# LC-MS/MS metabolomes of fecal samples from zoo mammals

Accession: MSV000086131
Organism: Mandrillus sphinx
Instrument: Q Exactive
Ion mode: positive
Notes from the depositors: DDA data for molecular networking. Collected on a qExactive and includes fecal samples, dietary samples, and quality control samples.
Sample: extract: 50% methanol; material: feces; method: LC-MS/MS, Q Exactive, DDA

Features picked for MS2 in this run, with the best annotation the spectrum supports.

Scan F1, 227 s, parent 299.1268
69.034 [7] 83.049 [2] 107.049 [69][C7H7O+ (piece *Cc1cccc(O)c1)] 107.085 [4] 111.044 [3] 129.054 [3] 133.065 [54][C9H9O+] 135.080 [9] 145.065 [16][C10H9O+] 159.080 [5][C11H11O+] 161.060 [14][C10H9O2+] 175.075 [2] 179.070 [13][C10H11O3+] 187.075 [49][C12H11O2+] 205.086 [14][C12H13O3+] 235.111 [8][C17H15O+] 239.106 [16][C16H15O2+] 245.096 [2] 253.122 [3][C17H17O2+] 263.106 [100][C18H15O2+] 281.117 [82][C18H17O3+] 299.124 [3][precursor]
Annotation: Putatively Enterolactone (C18H18O4, [M+H]+): O=C1OCC(Cc2cccc(O)c2)C1Cc1cccc(O)c1

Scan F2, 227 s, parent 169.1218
67.054 [12][C5H7+] 81.070 [15][C6H9+] 93.070 [5][C7H9+] 123.117 [100][C9H15+] 128.951 [3] 151.112 [8][C10H15O+] 169.122 [14][precursor]
Annotation: The ion is C10H17O2+.

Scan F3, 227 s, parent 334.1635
107.049 [17][C7H7O+] 133.065 [48][C9H9O+] 145.065 [4][C10H9O+] 161.059 [3] 179.070 [2] 187.075 [26][C12H11O2+] 205.086 [12][C12H13O3+] 239.106 [5][C16H15O2+] 263.106 [23][C18H15O2+] 281.117 [100][C18H17O3+]
Annotation: The ion is C18H24NO5+.

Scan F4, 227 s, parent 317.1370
107.049 [72][C7H7O+] 133.065 [100][C9H9O+] 145.065 [18][C10H9O+] 159.080 [7][C11H11O+] 161.060 [12][C10H9O2+] 179.070 [9][C10H11O3+] 187.075 [52][C12H11O2+] 205.086 [13][C12H13O3+] 235.112 [2] 239.107 [16][C16H15O2+] 263.107 [42][C18H15O2+] 281.117 [66][C18H17O3+]
Annotation: The ion is C18H21O5+.

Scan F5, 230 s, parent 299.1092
69.034 [16][C4H5O+] 107.049 [82][C7H7O+] 107.085 [8][C8H11+] 111.044 [7][C6H7O2+] 127.037 [6][C4H8NaO3+] 129.055 [9][C6H9O3+] 133.065 [30][C9H9O+] 135.081 [16][C9H11O+] 145.065 [8][C10H9O+] 159.081 [10][C11H11O+] 161.059 [6][C10H9O2+] 179.070 [7][C10H11O3+] 187.075 [29] 195.063 [39][C8H12NaO4+] 213.073 [85][C8H14NaO5+] 239.107 [9] 245.096 [4] 248.083 [4] 251.107 [32] 263.106 [63] 281.117 [52] 299.110 [100][precursor]
Annotation: Ion C12H20NaO7+, likely [M+Na]+ of C12H20O7; structure open.
Chance of each structure for C12H20O7 [M+Na]+: 3R-[3R-(3R-Hydroxybutyryloxy)-butyryloxy)buteric acid, CC(O)CC(=O)OC(C)CC(=O)OC(C)CC(=O)O (0.44); 2-[3-(4-hydroxybutanoyloxy)butanoyloxy]butanoic acid, CCC(OC(=O)CC(C)OC(=O)CCCO)C(=O)O (0.04); something else (0.52)

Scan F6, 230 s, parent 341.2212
84.081 [14][C5H10N+] 86.096 [100][C5H12N+] 91.054 [31][C7H7+] 146.096 [3] 154.123 [3] 231.149 [5][C14H19N2O+] 233.165 [81][C14H21N2O+] 249.160 [8][C14H21N2O2+]
Annotation: The ion is C21H29N2O2+.

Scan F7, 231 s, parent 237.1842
67.054 [6][C5H7+] 69.070 [7][C5H9+] 81.070 [28][C6H9+] 83.086 [9][C6H11+] 95.085 [100][C7H11+] 97.101 [10][C7H13+] 107.085 [12][C8H11+] 109.101 [68][C8H13+] 121.101 [40][C9H13+] 123.117 [30][C9H15+] 131.002 [7] 135.117 [8][C10H15+] 137.132 [17][C10H17+] 139.112 [6][C9H15O+] 149.012 [5] 163.112 [9][C11H15O+] 177.164 [22][C13H21+] 177.992 [7] 181.122 [5][C11H17O2+] 201.164 [6][C15H21+] 219.174 [10][C15H23O+] 237.185 [37][precursor]
Annotation: Ion C15H25O2+, likely [M+H]+ of C15H24O2; structure open.

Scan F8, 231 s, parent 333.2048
107.085 [5][C8H11+] 109.101 [5][C8H13+] 121.101 [5][C9H13+] 123.117 [7][C9H15+] 147.081 [9][C10H11O+] 149.096 [20][C10H13O+] 161.096 [5][C11H13O+] 187.112 [7][C13H15O+] 201.127 [6][C14H17O+] 209.132 [10] 213.127 [25][C15H17O+] 215.143 [7][C15H19O+] 227.143 [7][C16H19O+] 241.195 [10][C18H25+] 251.179 [13][C19H23+] 259.134 [8][C16H19O3+] 269.190 [100][C19H25O+] 271.204 [11] 287.199 [10] 297.184 [14][C20H25O2+] 315.195 [90][C20H27O3+] 333.206 [51][precursor]
Annotation: Ion C20H29O4+, likely [M+H]+ of C20H28O4; structure open.
Chance of each structure for C20H28O4 [M+H]+: sphaeropsidin C, C=CC1(C)C=C2C(=O)CC3C(C)(C)CCCC3(C(=O)O)C2(O)CC1 (0.25); CC(C)(O)c1ccc2c(c1)C(O)CC1C(C)(C(=O)O)CCCC21C (0.18); C=CC1(C)CCC2=C(C(=O)CC3C(C)(C(=O)O)CCCC23C)C1O (0.05); C=CC1(C)C=C2C(=O)CC3C(C)(C(=O)O)CCCC3(C)C2(O)CC1 (in silico) (0.03); something else (0.49)

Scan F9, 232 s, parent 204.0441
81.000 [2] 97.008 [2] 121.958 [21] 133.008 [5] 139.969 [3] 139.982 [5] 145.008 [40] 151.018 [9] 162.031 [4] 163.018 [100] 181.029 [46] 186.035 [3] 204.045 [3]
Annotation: No confident match or formula.

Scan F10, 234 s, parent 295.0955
221.096 [7][C16H13O+] 225.091 [2] 249.091 [18][C17H13O2+] 267.101 [69][C17H15O3+] 277.086 [7][C18H13O3+] 295.096 [100][precursor]
Annotation: The ion is C18H15O4+.

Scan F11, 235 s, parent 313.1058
207.080 [2] 217.049 [4] 221.096 [12][C16H13O+] 225.090 [3] 249.064 [2] 249.091 [31][C17H13O2+] 267.101 [99][C17H15O3+] 277.086 [10][C18H13O3+] 295.096 [100][C18H15O4+]
Annotation: Ion C18H17O5+, likely [M+H]+ of C18H16O5; structure open.

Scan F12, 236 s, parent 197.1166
93.070 [5][C7H9+] 105.070 [2][C8H9+] 107.085 [22][C8H11+] 113.964 [7] 119.086 [2][C9H11+] 121.065 [3][C8H9O+] 131.974 [2] 133.101 [19][C10H13+] 135.117 [55][C10H15+] 137.096 [3][C9H13O+] 151.112 [4][C10H15O+] 161.096 [23][C11H13O+] 179.106 [96][C11H15O2+] 197.117 [100][precursor]
Annotation: Putatively Loliolide (C11H16O3, [M+H]+): CC1(C)CC(O)CC2(C)OC(=O)C=C12

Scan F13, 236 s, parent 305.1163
113.060 [4] 180.102 [4] 230.093 [3] 231.080 [15][C17H11O+] 249.091 [100][C17H13O2+] 251.086 [3] 257.096 [18][C19H13O+] 264.120 [10] 269.096 [36][C20H13O+] 287.107 [70][C20H15O2+] 305.117 [30][precursor]
Annotation: Level 4: C20H17O3+.

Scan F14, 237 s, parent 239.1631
67.054 [3] 89.060 [3] 93.070 [3] 95.049 [2] 95.085 [3] 107.049 [5][C7H7O+] 107.086 [6][C8H11+] 109.101 [3] 123.080 [3] 133.101 [6][C10H13+] 135.117 [18][C10H15+] 136.120 [5] 137.096 [3] 145.065 [2] 161.096 [7][C11H13O+] 177.992 [4] 179.107 [32][C11H15O2+] 180.110 [8] 197.117 [100][C11H17O3+] 198.121 [26] 217.049 [3] 221.153 [3]
Annotation: Ion C14H23O3+, likely [M+H]+ of C14H22O3; structure open.
Chance of each structure for C14H22O3 [M+H]+: propan-2-yl 2-oxo-1-pent-2-enylcyclopentane-1-carboxylate, CCC=CCC1(C(=O)OC(C)C)CCCC1=O (0.06); CC(C)OC(=O)C1C(=O)C2(C)CCC1C2(C)C (0.05); something else (0.89)

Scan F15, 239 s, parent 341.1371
229.086 [8][C14H13O3+] 239.107 [3] 241.086 [26][C15H13O3+] 249.088 [3] 253.086 [3] 255.102 [5][C16H15O3+] 267.101 [100][C17H15O3+] 271.096 [14][C16H15O4+] 277.122 [2] 279.102 [2] 281.117 [3] 287.106 [2] 295.132 [3] 305.117 [13][C20H17O3+] 323.127 [6][C20H19O4+] 341.137 [17][precursor]
Annotation: The ion is C20H21O5+.

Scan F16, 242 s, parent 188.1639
57.070 [3] 69.070 [4] 71.086 [3] 76.039 [4][C2H6NO2+] 113.964 [2] 142.159 [100][C9H20N+] 164.984 [14] 188.164 [20][precursor]
Annotation: Ion C10H22NO2+, likely [M+H]+ of C10H21NO2; structure open.
Chance of each structure for C10H21NO2 [M+H]+: 2-(octylamino)acetic acid, CCCCCCCCNCC(=O)O (0.24); something else (0.76)

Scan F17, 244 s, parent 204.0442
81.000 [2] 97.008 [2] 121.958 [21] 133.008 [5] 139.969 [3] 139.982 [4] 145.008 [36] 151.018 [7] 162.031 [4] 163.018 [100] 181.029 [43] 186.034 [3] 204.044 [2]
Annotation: Unknown.

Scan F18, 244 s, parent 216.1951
86.060 [5][C4H8NO+] 100.076 [7][C5H10NO+] 133.927 [28] 134.954 [3] 151.938 [49] 152.071 [4] 152.965 [7] 157.026 [4] 174.955 [7] 175.066 [6] 193.077 [14] 198.185 [100][C12H24NO+] 216.196 [50][precursor]
Annotation: Ion C12H26NO2+, likely [M+H]+ of C12H25NO2; structure open.

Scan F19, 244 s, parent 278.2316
56.050 [1] 57.070 [1] 58.065 [3][C3H8N+] 71.086 [1] 74.060 [2][C3H8NO+] 86.060 [4][C4H8NO+] 88.076 [1] 104.070 [2][C4H10NO2+] 132.102 [1] 162.113 [1] 166.108 [6][C6H16NO4+] 186.185 [29][C11H24NO+] 190.180 [1] 193.077 [2] 230.211 [11][C13H28NO2+] 235.169 [1] 260.223 [1] 278.232 [100][precursor]
Annotation: The ion is C14H32NO4+.

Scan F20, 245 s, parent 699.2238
106.065 [100][C7H8N+] 160.043 [16][C6H10NO2S+] 163.087 [6][C9H11N2O+] 173.071 [3] 174.055 [9][C10H8NO2+] 189.069 [2] 191.081 [6][C10H11N2O2+] 192.048 [6][C10H10NOS+] 201.066 [11] 259.071 [7] 279.112 [5] 287.084 [2] 306.123 [4] 333.090 [16] 350.117 [3]
Annotation: The ion is C32H39N6O8S2+.

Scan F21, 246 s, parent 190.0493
105.963 [28] 131.002 [4] 148.075 [9] 149.012 [7] 149.024 [8][C8H5O3+] 149.079 [3] 149.953 [9] 162.055 [78][C9H8NO2+] 167.963 [5] 167.977 [2] 190.050 [100][precursor]
Annotation: Ion C10H8NO3+, likely [M+H]+ of C10H7NO3; structure open.
Chance of each structure for C10H7NO3 [M+H]+: Kynurenic acid, O=C(O)c1cc(=O)c2ccccc2[nH]1 (0.30); 8-hydroxy-2-quinolinecarboxylic acid, O=C(O)c1ccc2cccc(O)c2n1 (0.07); something else (0.63)

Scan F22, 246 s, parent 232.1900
57.070 [2] 71.086 [2][C5H11+] 73.028 [5][C3H5O2+] 102.055 [16][C4H8NO2+] 103.063 [1] 105.963 [2] 116.071 [45][C5H10NO2+] 120.065 [1] 149.953 [2] 167.963 [1] 214.180 [3][C12H24NO2+] 232.191 [100][precursor]
Annotation: Ion C12H26NO3+, likely [M+H]+ of C12H25NO3; structure open.

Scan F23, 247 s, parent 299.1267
107.049 [72][C7H7O+ (piece *Cc1cccc(O)c1)] 121.065 [4][C8H9O+] 133.065 [100][C9H9O+] 135.044 [2][C8H7O2+] 145.065 [8][C10H9O+] 149.060 [7][C9H9O2+] 159.080 [5][C11H11O+] 161.060 [2][C10H9O2+] 235.112 [6][C17H15O+] 245.096 [10][C18H13O+] 248.082 [2] 263.106 [20][C18H15O2+] 281.117 [5][C18H17O3+]
Annotation: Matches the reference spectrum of Enterolactone. Formula C18H18O4, ion [M+H]+, structure O=C1OCC(Cc2cccc(O)c2)C1Cc1cccc(O)c1.

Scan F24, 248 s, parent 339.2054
58.066 [4][C3H8N+] 84.081 [14][C5H10N+] 86.096 [42][C5H12N+] 91.054 [100][C7H7+] 112.076 [17][C6H10NO+] 146.097 [3] 162.091 [28][C10H12NO+] 231.149 [3] 247.144 [47][C14H19N2O2+] 299.057 [3] 339.210 [14][precursor]
Annotation: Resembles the [M]+ spectrum of Denatonium (CC[N+](CC)(CC(=O)Nc1c(C)cccc1C)Cc1ccccc1, m/z 325.2274); the precursor differs by +O -H2. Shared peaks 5, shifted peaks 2. That gives C21H27N2O2+. Most simply CH2 oxidized to a carbonyl, position undetermined. Treat the relationship as a lead only.

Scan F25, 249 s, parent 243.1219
57.034 [7][C3H5O+] 75.044 [5][C3H7O2+] 91.054 [3][C7H7+] 107.049 [26][C7H7O+] 109.065 [13][C7H9O+] 119.086 [5] 137.060 [54][C8H9O2+] 139.075 [7][C8H11O2+] 149.096 [5][C10H13O+] 154.062 [100][C8H10O3+•] 160.043 [3] 165.091 [6][C10H13O2+] 166.062 [32][C9H10O3+•] 167.070 [68][C9H11O3+] 168.078 [3] 169.086 [58][C9H13O3+] 176.083 [3] 179.107 [21][C11H15O2+] 181.086 [9][C10H13O3+] 195.102 [12][C11H15O3+] 207.102 [6][C12H15O3+]
Annotation: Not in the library, but it fragments like Guaifenesin (COc1ccccc1OCC(O)CO) offset by +44.0262 = +C2H4O. (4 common, 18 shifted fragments) Formula C12H18O5, [M+H]+. The formula is firmer than the structure.
